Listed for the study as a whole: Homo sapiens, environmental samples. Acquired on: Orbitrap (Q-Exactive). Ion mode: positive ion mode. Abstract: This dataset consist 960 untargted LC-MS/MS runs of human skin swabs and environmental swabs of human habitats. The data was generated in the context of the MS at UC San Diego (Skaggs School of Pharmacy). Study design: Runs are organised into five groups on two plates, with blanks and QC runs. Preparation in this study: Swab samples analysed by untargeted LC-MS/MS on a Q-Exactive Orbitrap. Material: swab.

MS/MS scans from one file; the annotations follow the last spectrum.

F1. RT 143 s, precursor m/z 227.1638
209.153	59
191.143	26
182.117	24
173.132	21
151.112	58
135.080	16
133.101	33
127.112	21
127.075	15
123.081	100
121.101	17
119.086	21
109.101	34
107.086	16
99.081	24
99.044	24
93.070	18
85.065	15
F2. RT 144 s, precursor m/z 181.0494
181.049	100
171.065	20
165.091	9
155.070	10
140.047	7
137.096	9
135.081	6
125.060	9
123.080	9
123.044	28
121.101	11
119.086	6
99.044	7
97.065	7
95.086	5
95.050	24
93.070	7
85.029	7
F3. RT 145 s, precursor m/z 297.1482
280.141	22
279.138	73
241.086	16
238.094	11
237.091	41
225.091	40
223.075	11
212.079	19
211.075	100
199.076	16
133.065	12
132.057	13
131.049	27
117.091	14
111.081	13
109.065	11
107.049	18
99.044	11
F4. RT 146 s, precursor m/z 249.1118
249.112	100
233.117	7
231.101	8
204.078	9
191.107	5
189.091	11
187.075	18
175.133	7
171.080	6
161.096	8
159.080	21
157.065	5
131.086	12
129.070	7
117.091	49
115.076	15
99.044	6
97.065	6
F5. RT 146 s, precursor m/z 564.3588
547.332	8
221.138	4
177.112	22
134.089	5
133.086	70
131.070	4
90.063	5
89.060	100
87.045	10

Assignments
F1 (227.1638): Ion C13H23O3+, likely [M+H]+ of C13H22O3; structure open.
Candidates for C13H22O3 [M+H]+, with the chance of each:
6,6-dimethyl-2,5,10-undecanetrione, CC(=O)CCCC(C)(C)C(=O)CCC(C)=O, p=19%
not listed, p=81%
F2 (181.0494): Main product ions: 123.044 C7H7O2+, 95.050 C6H7O+. Ion formula C9H9O4+; adduct and structure open. May be an in-source fragment.
F3 (297.1482): Ion formula C19H21O3+; adduct and structure open.
F4 (249.1118): Ion formula C14H17O4+; adduct and structure open. May be an in-source fragment.
F5 (564.3588): Neutral formula C24H50O13 ([M+NH4]+); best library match dodecaethylene glycol, SMILES OCCOCCOCCOCCOCCOCCOCCOCCOCCOCCOCCOCCO.
